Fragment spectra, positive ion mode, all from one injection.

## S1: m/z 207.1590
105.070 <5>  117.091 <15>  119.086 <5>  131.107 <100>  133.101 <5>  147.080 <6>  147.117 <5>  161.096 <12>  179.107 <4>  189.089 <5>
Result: Ion C10H23O4+, likely [M+H]+ of C10H22O4; structure open. Likely class: Organooxygen compounds. Retention time: 4.6 min.
Annotated peaks: 105.070 C8H9+ loss of C2H14O4; 117.091 C6H13O2+ loss of C4H10O2; 119.086 C9H11+ loss of CH12O4; 131.107 C7H15O2+ loss of C3H8O2

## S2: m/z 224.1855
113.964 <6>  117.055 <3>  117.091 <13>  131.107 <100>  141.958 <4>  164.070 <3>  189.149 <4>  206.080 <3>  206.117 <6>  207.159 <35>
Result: Ion C10H26NO4+, likely [M+NH4]+ of C10H22O4; structure open. Retention time: 4.6 min.
Possible structures for C10H22O4 [M+NH4]+ (probability): COCC(C)OCC(C)OCC(C)O 0.20; 1-[1-(2-methoxypropoxy)propan-2-yloxy]propan-2-ol, COC(C)COCC(C)OCC(C)O 0.05; 3-[3-(3-methoxypropoxy)propoxy]propan-1-ol, COCCCOCCCOCCCO 0.04; 1-[2-(2-methoxypropoxy)propoxy]propan-2-ol, COC(C)COC(C)COCC(C)O 0.04; none of these 0.67
Annotated peaks: 117.091 C6H13O2+ loss of C4H13NO2; 131.107 C7H15O2+ loss of C3H11NO2; 207.159 C10H23O4+ loss of NH3

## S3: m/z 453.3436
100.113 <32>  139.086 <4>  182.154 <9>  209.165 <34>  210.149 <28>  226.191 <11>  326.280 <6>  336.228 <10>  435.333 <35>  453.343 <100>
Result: Ion formula C24H45N4O4+; adduct and structure open. Likely class: Lactams. Retention time: 4.6 min.
Annotated peaks: 100.113 C6H14N+; 139.086 C7H11N2O+; 182.154 C11H20NO+; 209.165 C12H21N2O+; 210.149 C12H20NO2+; 226.191 C12H24N3O+; 326.280 C18H36N3O2+ loss of C6H9NO2; 336.228 C18H30N3O3+ loss of C6H15NO; 435.333 C24H43N4O3+ loss of H2O; 453.343 precursor

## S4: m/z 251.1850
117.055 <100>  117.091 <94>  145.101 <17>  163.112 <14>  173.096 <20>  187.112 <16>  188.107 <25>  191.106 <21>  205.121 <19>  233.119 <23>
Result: Ion C12H27O5+, likely [M+H]+ of C12H26O5; structure open. Likely class: Organooxygen compounds. Retention time: 4.7 min.
Annotated peaks: 117.055 C5H9O3+ loss of C7H18O2; 117.091 C6H13O2+ loss of C6H14O3; 163.112 C11H15O+ loss of CH12O4

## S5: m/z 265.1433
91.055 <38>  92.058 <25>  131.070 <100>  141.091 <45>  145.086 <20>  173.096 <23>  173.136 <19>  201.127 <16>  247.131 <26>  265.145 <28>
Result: Ion C15H21O4+, likely [M+H]+ of C15H20O4; structure open. Retention time: 4.9 min.
Annotated peaks: 91.055 C7H7+ loss of C8H14O4; 131.070 C6H11O3+ loss of C9H10O; 141.091 C8H13O2+ loss of C7H8O2; 145.086 C7H13O3+ loss of C8H8O; 173.096 C12H13O+ loss of C3H8O3; 201.127 C14H17O+ loss of CH2O2 + H2O; 265.145 precursor

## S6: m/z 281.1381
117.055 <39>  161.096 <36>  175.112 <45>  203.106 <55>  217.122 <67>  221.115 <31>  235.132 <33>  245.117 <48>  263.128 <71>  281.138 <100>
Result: Ion formula C15H21O5+; adduct and structure open. Retention time: 4.9 min.
Annotated peaks: 117.055 C5H9O3+ loss of C10H12O2; 161.096 C11H13O+ loss of C4H8O4; 175.112 C12H15O+ loss of C3H6O4; 203.106 C13H15O2+ loss of C2H6O3; 217.122 C14H17O2+ loss of CH2O2 + H2O; 235.132 C14H19O3+ loss of CH2O2; 245.117 C15H17O3+ loss of 2 H2O; 263.128 C15H19O4+ loss of H2O; 281.138 precursor

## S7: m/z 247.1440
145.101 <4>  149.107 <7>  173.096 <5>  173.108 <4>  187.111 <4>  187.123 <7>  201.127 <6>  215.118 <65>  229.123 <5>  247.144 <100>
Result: Ion formula C14H19N2O2+; adduct and structure open. Retention time: 5.1 min.
Annotated peaks: 145.101 C11H13+ loss of C3H6N2O2; 149.107 C9H13N2+ loss of C5H6O2; 173.096 C12H13O+ loss of C2H6N2O; 173.108 C11H13N2+ loss of C3H6O2; 187.111 C13H15O+ loss of CH4N2O; 187.123 C12H15N2+ loss of C2H4O2; 215.118 C13H15N2O+ loss of CH4O; 247.144 precursor

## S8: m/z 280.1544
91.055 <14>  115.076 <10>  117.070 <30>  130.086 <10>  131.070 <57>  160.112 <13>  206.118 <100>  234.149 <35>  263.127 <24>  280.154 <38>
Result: Ion formula C15H22NO4+; adduct and structure open. Retention time: 5.1 min.
Annotated peaks: 91.055 C7H7+ loss of C8H15NO4; 115.076 C6H11O2+ loss of C9H11NO2; 117.070 C9H9+ loss of C6H13NO4; 130.086 C6H12NO2+ loss of C9H10O2; 131.070 C6H11O3+ loss of C9H11NO; 160.112 C11H14N+ loss of C4H8O4; 206.118 C12H16NO2+ loss of C3H6O2; 234.149 C14H20NO2+ loss of CH2O2; 263.127 C15H19O4+ loss of NH3; 280.154 precursor

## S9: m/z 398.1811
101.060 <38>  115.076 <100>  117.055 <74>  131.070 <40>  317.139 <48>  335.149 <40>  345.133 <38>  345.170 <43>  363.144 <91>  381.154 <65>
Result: Ion C19H28NO8+, likely [M+NH4]+ of C19H24O8; structure open. Retention time: 5.1 min.
Annotated peaks: 101.060 C5H9O2+; 115.076 C6H11O2+; 117.055 C5H9O3+; 131.070 C6H11O3+; 317.139 C18H21O5+ loss of CH7NO3; 335.149 C18H23O6+ loss of CH5NO2; 345.133 C19H21O6+ loss of 2 H2O + NH3; 363.144 C19H23O7+ loss of H2O + NH3; 381.154 C19H25O8+ loss of NH3

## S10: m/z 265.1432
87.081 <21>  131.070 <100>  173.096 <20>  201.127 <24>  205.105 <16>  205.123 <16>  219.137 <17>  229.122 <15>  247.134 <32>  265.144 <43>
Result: Ion formula C15H21O4+; adduct and structure open. Retention time: 5.2 min.
Annotated peaks: 87.081 C5H11O+ loss of C10H10O3; 131.070 C6H11O3+ loss of C9H10O; 173.096 C12H13O+ loss of C3H8O3; 201.127 C14H17O+ loss of CH2O2 + H2O; 205.123 C13H17O2+ loss of C2H4O2; 219.137 C14H19O2+ loss of CH2O2; 229.122 C15H17O2+ loss of 2 H2O; 247.134 C15H19O3+ loss of H2O; 265.144 precursor

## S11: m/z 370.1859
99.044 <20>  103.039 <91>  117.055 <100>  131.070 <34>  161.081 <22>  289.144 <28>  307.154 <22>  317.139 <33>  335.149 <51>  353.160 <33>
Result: Ion C18H28NO7+, likely [M+NH4]+ of C18H24O7; structure open. Retention time: 5.2 min.
Annotated peaks: 99.044 C5H7O2+; 103.039 C4H7O3+; 117.055 C5H9O3+; 131.070 C6H11O3+; 161.081 C7H13O4+; 289.144 C17H21O4+ loss of CH7NO3; 307.154 C17H23O5+ loss of CH5NO2; 317.139 C18H21O5+ loss of 2 H2O + NH3; 335.149 C18H23O6+ loss of H2O + NH3; 353.160 C18H25O7+ loss of NH3

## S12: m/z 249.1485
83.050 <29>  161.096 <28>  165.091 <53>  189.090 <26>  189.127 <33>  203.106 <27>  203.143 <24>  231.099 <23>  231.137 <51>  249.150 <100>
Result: Ion formula C15H21O3+; adduct and structure open. Retention time: 5.2 min.
Possible structures for C15H20O3 [M+H]+ (probability): Terrecyclic Acid, C=C1C(=O)CC2C3CCC(C(=O)O)C12CC3(C)C 0.13; parthenolide, C=C1C(=O)OC2C1CCC(C)=CCCC1(C)OC21 0.04; none of these 0.83
Annotated peaks: 83.050 C5H7O+ loss of C10H14O2; 161.096 C11H13O+ loss of C4H8O2; 165.091 C10H13O2+ loss of C5H8O; 189.127 C13H17O+ loss of C2H4O2; 203.106 C13H15O2+ loss of C2H6O; 203.143 C14H19O+ loss of CH2O2; 249.150 precursor

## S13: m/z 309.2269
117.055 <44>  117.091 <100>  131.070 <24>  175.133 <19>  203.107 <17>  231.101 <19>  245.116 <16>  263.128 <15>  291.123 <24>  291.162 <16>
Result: Ion C15H33O6+, likely [M+H]+ of C15H32O6; structure open. Retention time: 5.3 min.
Annotated peaks: 117.055 C5H9O3+ loss of C10H24O3; 117.091 C6H13O2+ loss of C9H20O4; 131.070 C6H11O3+ loss of C9H22O3; 175.133 C9H19O3+ loss of C6H14O3

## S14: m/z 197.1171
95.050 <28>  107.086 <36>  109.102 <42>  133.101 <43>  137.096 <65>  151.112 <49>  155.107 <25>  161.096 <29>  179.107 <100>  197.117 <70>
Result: Ion formula C11H17O3+; adduct and structure open. Retention time: 5.3 min.
Annotated peaks: 95.050 C6H7O+ loss of C5H10O2; 107.086 C8H11+ loss of C3H6O3; 109.102 C8H13+ loss of C3H4O3; 137.096 C9H13O+ loss of C2H4O2; 151.112 C10H15O+ loss of CH2O2; 155.107 C9H15O2+ loss of C2H2O; 161.096 C11H13O+ loss of 2 H2O; 179.107 C11H15O2+ loss of H2O; 197.117 precursor

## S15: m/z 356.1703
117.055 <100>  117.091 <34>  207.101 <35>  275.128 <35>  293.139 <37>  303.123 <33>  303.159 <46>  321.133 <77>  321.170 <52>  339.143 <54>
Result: Ion C17H26NO7+, likely [M+NH4]+ of C17H22O7; structure open. Retention time: 5.3 min.
Annotated peaks: 117.055 C5H9O3+; 117.091 C6H13O2+; 207.101 C12H15O3+ loss of C5H11NO4; 275.128 C16H19O4+ loss of CH7NO3; 293.139 C16H21O5+ loss of CH5NO2; 303.123 C17H19O5+ loss of 2 H2O + NH3; 321.133 C17H21O6+ loss of H2O + NH3; 339.143 C17H23O7+ loss of NH3

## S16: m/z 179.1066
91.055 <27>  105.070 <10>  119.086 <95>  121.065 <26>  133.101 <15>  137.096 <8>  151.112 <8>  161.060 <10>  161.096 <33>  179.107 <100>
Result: Ion formula C11H15O2+; adduct and structure open. Possibly formed in the source. Retention time: 5.4 min.
Annotated peaks: 91.055 C7H7+ loss of C4H8O2; 105.070 C8H9+ loss of C3H6O2; 119.086 C9H11+ loss of C2H4O2; 121.065 C8H9O+ loss of C3H6O; 137.096 C9H13O+ loss of C2H2O; 151.112 C10H15O+ loss of CO; 161.096 C11H13O+ loss of H2O; 179.107 precursor

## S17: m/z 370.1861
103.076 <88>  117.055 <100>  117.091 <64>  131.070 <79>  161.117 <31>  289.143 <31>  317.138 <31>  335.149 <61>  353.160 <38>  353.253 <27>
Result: Ion C18H28NO7+, likely [M+NH4]+ of C18H24O7; structure open. Retention time: 5.6 min.
Annotated peaks: 103.076 C5H11O2+; 117.055 C5H9O3+; 117.091 C6H13O2+; 131.070 C6H11O3+; 161.117 C8H17O3+; 289.143 C17H21O4+ loss of CH7NO3; 317.138 C18H21O5+ loss of 2 H2O + NH3; 335.149 C18H23O6+ loss of H2O + NH3; 353.160 C18H25O7+ loss of NH3

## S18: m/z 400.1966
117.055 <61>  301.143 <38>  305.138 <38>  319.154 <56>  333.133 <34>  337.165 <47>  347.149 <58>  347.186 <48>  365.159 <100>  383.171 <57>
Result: Ion C19H30NO8+, likely [M+NH4]+ of C19H26O8; structure open. Retention time: 5.7 min.
Annotated peaks: 117.055 C5H9O3+; 301.143 C18H21O4+ loss of CH9NO4; 305.138 C17H21O5+ loss of C2H9NO3; 319.154 C18H23O5+ loss of CH7NO3; 333.133 C18H21O6+ loss of CH9NO2; 337.165 C18H25O6+ loss of CH5NO2; 347.149 C19H23O6+ loss of 2 H2O + NH3; 365.159 C19H25O7+ loss of H2O + NH3; 383.171 C19H27O8+ loss of NH3

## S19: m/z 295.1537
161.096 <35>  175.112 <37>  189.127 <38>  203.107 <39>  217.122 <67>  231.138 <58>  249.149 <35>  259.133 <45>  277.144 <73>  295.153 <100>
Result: Ion C16H23O5+, likely [M+H]+ of C16H22O5; structure open. Retention time: 5.7 min.
Annotated peaks: 161.096 C11H13O+ loss of C5H10O4; 175.112 C12H15O+ loss of C4H8O4; 189.127 C13H17O+ loss of C3H6O4; 203.107 C13H15O2+ loss of C3H8O3; 217.122 C14H17O2+ loss of C2H6O3; 231.138 C15H19O2+ loss of CH2O2 + H2O; 249.149 C15H21O3+ loss of CH2O2; 259.133 C16H19O3+ loss of 2 H2O; 277.144 C16H21O4+ loss of H2O; 295.153 precursor

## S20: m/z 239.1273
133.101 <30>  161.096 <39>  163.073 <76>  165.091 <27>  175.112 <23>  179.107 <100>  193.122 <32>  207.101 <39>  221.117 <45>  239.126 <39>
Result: Ion C13H19O4+, likely [M+H]+ of C13H18O4; structure open. Retention time: 5.7 min.
Annotated peaks: 161.096 C11H13O+ loss of C2H6O3; 165.091 C10H13O2+ loss of C3H6O2; 175.112 C12H15O+ loss of CH2O2 + H2O; 179.107 C11H15O2+ loss of C2H4O2; 193.122 C12H17O2+ loss of CH2O2; 207.101 C12H15O3+ loss of CH4O; 221.117 C13H17O3+ loss of H2O; 239.126 precursor

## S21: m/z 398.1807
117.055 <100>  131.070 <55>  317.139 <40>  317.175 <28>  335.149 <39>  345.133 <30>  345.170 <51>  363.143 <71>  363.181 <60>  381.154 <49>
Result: Ion C19H28NO8+, likely [M+NH4]+ of C19H24O8; structure open. Retention time: 5.8 min.
Annotated peaks: 117.055 C5H9O3+; 131.070 C6H11O3+; 317.139 C18H21O5+ loss of CH7NO3; 335.149 C18H23O6+ loss of CH5NO2; 345.133 C19H21O6+ loss of 2 H2O + NH3; 363.143 C19H23O7+ loss of H2O + NH3; 381.154 C19H25O8+ loss of NH3

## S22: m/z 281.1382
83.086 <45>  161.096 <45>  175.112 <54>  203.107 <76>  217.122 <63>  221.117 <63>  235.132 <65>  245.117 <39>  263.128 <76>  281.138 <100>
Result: Ion C15H21O5+, likely [M+H]+ of C15H20O5; structure open. Retention time: 5.8 min.
Annotated peaks: 83.086 C6H11+ loss of C9H10O5; 161.096 C11H13O+ loss of C4H8O4; 175.112 C12H15O+ loss of C3H6O4; 203.107 C13H15O2+ loss of C2H6O3; 217.122 C14H17O2+ loss of CH2O2 + H2O; 221.117 C13H17O3+ loss of C2H4O2; 235.132 C14H19O3+ loss of CH2O2; 245.117 C15H17O3+ loss of 2 H2O; 263.128 C15H19O4+ loss of H2O; 281.138 precursor

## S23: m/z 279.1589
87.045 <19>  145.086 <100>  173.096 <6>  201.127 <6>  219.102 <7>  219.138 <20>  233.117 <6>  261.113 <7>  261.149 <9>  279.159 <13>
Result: Ion formula C16H23O4+; adduct and structure open. Retention time: 5.9 min.
Annotated peaks: 87.045 C4H7O2+ loss of C12H16O2; 145.086 C7H13O3+ loss of C9H10O; 173.096 C12H13O+ loss of C4H10O3; 201.127 C14H17O+ loss of C2H6O3; 219.102 C13H15O3+ loss of C3H8O; 219.138 C14H19O2+ loss of C2H4O2; 233.117 C14H17O3+ loss of C2H6O; 261.149 C16H21O3+ loss of H2O; 279.159 precursor

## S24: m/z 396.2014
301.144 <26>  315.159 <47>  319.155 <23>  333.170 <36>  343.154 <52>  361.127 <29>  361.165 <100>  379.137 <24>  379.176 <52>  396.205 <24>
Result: Ion C20H30NO7+, likely [M+NH4]+ of C20H26O7; structure open. Retention time: 5.9 min.
Annotated peaks: 301.144 C18H21O4+ loss of C2H9NO3; 315.159 C19H23O4+ loss of CH7NO3; 319.155 C18H23O5+ loss of C2H7NO2; 333.170 C19H25O5+ loss of CH5NO2; 343.154 C20H23O5+ loss of 2 H2O + NH3; 361.165 C20H25O6+ loss of H2O + NH3; 379.176 C20H27O7+ loss of NH3; 396.205 precursor

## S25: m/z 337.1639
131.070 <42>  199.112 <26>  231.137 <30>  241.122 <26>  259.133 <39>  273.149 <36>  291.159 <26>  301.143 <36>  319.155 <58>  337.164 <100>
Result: Ion C18H25O6+, likely [M+H]+ of C18H24O6; structure open. Retention time: 5.9 min.
Annotated peaks: 131.070 C6H11O3+; 199.112 C14H15O+ loss of C4H10O5; 231.137 C15H19O2+ loss of C3H6O4; 241.122 C16H17O2+ loss of C2H8O4; 259.133 C16H19O3+ loss of C2H6O3; 273.149 C17H21O3+ loss of CH2O2 + H2O; 291.159 C17H23O4+ loss of CH2O2; 301.143 C18H21O4+ loss of 2 H2O; 319.155 C18H23O5+ loss of H2O; 337.164 precursor

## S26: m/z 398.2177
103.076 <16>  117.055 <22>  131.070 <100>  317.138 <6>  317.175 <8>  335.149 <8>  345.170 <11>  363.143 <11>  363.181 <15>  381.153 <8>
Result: Ion C20H32NO7+, likely [M+NH4]+ of C20H28O7; structure open. Retention time: 6.1 min.
Annotated peaks: 103.076 C5H11O2+; 117.055 C5H9O3+; 131.070 C6H11O3+; 317.138 C18H21O5+ loss of C2H11NO2; 317.175 C19H25O4+ loss of CH7NO3; 335.149 C18H23O6+ loss of C2H9NO; 345.170 C20H25O5+ loss of 2 H2O + NH3; 363.181 C20H27O6+ loss of H2O + NH3

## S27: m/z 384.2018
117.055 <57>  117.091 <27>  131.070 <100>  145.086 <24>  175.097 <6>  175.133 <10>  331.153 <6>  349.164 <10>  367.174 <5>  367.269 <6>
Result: Ion C19H30NO7+, likely [M+NH4]+ of C19H26O7; structure open. Retention time: 6.1 min.
Annotated peaks: 117.055 C5H9O3+; 117.091 C6H13O2+; 131.070 C6H11O3+; 145.086 C7H13O3+; 175.097 C8H15O4+; 175.133 C9H19O3+; 331.153 C19H23O5+ loss of 2 H2O + NH3; 349.164 C19H25O6+ loss of H2O + NH3; 367.174 C19H27O7+ loss of NH3

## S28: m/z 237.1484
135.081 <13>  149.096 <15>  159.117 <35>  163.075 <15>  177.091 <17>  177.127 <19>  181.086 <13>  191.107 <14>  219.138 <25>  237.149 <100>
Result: Ion C14H21O3+, likely [M+H]+ of C14H20O3; structure open. Retention time: 6.1 min.
Annotated peaks: 149.096 C10H13O+ loss of C4H8O2; 159.117 C12H15+ loss of C2H6O3; 163.075 C10H11O2+ loss of C4H10O; 177.091 C11H13O2+ loss of C3H8O; 177.127 C12H17O+ loss of C2H4O2; 181.086 C10H13O3+ loss of C4H8; 191.107 C12H15O2+ loss of C2H6O; 219.138 C14H19O2+ loss of H2O; 237.149 precursor

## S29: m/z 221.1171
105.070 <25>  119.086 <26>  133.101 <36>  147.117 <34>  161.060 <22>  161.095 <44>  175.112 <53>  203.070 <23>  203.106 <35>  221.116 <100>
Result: Ion formula C13H17O3+; adduct and structure open. Retention time: 6.1 min.
Annotated peaks: 105.070 C8H9+ loss of C5H8O3; 119.086 C9H11+ loss of C4H6O3; 147.117 C11H15+ loss of C2H2O3; 161.060 C10H9O2+ loss of C3H8O; 161.095 C11H13O+ loss of C2H4O2; 175.112 C12H15O+ loss of CH2O2; 203.106 C13H15O2+ loss of H2O; 221.116 precursor

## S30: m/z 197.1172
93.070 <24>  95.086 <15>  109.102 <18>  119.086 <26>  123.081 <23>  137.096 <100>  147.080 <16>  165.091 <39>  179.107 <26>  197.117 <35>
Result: Ion formula C11H17O3+; adduct and structure open. Retention time: 6.1 min.
Annotated peaks: 93.070 C7H9+ loss of C4H8O3; 95.086 C7H11+ loss of C4H6O3; 109.102 C8H13+ loss of C3H4O3; 119.086 C9H11+ loss of C2H6O3; 123.081 C8H11O+ loss of C3H6O2; 137.096 C9H13O+ loss of C2H4O2; 147.080 C10H11O+ loss of CH6O2; 165.091 C10H13O2+ loss of CH4O; 179.107 C11H15O2+ loss of H2O; 197.117 precursor

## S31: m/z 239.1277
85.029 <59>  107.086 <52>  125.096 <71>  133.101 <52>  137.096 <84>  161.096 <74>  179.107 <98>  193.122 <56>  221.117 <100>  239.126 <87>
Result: No annotation. Retention time: 6.1 min.

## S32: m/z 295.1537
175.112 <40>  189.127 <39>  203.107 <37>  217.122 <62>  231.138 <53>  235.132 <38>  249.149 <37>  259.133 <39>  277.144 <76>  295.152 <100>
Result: Unassigned. Retention time: 6.2 min.

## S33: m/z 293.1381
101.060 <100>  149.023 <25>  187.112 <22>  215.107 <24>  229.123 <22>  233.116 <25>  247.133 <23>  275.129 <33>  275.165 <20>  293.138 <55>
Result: Ion formula C16H21O5+; adduct and structure open. Retention time: 6.2 min.
Annotated peaks: 101.060 C5H9O2+ loss of C11H12O3; 149.023 C8H5O3+ loss of C8H16O2; 187.112 C13H15O+ loss of C3H6O4; 215.107 C14H15O2+ loss of C2H6O3; 229.123 C15H17O2+ loss of CH2O2 + H2O; 247.133 C15H19O3+ loss of CH2O2; 275.129 C16H19O4+ loss of H2O; 293.138 precursor

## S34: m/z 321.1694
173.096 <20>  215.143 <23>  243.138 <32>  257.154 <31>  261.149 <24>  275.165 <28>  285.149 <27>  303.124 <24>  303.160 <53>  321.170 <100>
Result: Ion C18H25O5+, likely [M+H]+ of C18H24O5; structure open. Retention time: 6.3 min.
Annotated peaks: 173.096 C12H13O+ loss of C6H12O4; 215.143 C15H19O+ loss of C3H6O4; 243.138 C16H19O2+ loss of C2H6O3; 257.154 C17H21O2+ loss of CH2O2 + H2O; 261.149 C16H21O3+ loss of C2H4O2; 275.165 C17H23O3+ loss of CH2O2; 285.149 C18H21O3+ loss of 2 H2O; 303.160 C18H23O4+ loss of H2O; 321.170 precursor

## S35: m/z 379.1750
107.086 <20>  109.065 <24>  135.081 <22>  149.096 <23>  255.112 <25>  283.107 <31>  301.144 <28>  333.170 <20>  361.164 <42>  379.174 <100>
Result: Ion C20H27O7+, likely [M+H]+ of C20H26O7; structure open. Retention time: 6.3 min.
Annotated peaks: 107.086 C8H11+; 109.065 C7H9O+; 149.096 C10H13O+; 301.144 C18H21O4+ loss of C2H6O3; 333.170 C19H25O5+ loss of CH2O2; 361.164 C20H25O6+ loss of H2O; 379.174 precursor

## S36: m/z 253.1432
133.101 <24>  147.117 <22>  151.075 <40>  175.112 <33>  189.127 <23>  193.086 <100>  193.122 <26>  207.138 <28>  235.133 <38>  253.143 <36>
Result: Ion C14H21O4+, likely [M+H]+ of C14H20O4; structure open. Retention time: 6.3 min.
Annotated peaks: 147.117 C11H15+ loss of C3H6O4; 151.075 C9H11O2+ loss of C5H10O2; 175.112 C12H15O+ loss of C2H6O3; 189.127 C13H17O+ loss of CH2O2 + H2O; 193.086 C11H13O3+ loss of C3H8O; 193.122 C12H17O2+ loss of C2H4O2; 207.138 C13H19O2+ loss of CH2O2; 235.133 C14H19O3+ loss of H2O; 253.143 precursor

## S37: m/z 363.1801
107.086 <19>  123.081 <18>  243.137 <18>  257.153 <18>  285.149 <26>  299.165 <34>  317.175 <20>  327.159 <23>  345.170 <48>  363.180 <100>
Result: Ion C20H27O6+, likely [M+H]+ of C20H26O6; structure open. Retention time: 6.4 min.
Annotated peaks: 107.086 C8H11+; 123.081 C8H11O+; 257.153 C17H21O2+ loss of C3H6O4; 285.149 C18H21O3+ loss of C2H6O3; 299.165 C19H23O3+ loss of CH2O2 + H2O; 317.175 C19H25O4+ loss of CH2O2; 327.159 C20H23O4+ loss of 2 H2O; 345.170 C20H25O5+ loss of H2O; 363.180 precursor

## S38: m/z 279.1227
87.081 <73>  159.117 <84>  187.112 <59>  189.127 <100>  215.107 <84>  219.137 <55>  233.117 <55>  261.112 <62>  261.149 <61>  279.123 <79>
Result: Ion formula C15H19O5+; adduct and structure open. Retention time: 6.5 min.
Annotated peaks: 87.081 C5H11O+ loss of C10H8O4; 159.117 C12H15+ loss of C3H4O5; 187.112 C13H15O+ loss of C2H4O4; 189.127 C13H17O+ loss of C2H2O4; 215.107 C14H15O2+ loss of CH2O2 + H2O; 233.117 C14H17O3+ loss of CH2O2; 261.112 C15H17O4+ loss of H2O; 279.123 precursor

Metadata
Source given for the study: environmental samples
Instrument: Q Exactive
Preparation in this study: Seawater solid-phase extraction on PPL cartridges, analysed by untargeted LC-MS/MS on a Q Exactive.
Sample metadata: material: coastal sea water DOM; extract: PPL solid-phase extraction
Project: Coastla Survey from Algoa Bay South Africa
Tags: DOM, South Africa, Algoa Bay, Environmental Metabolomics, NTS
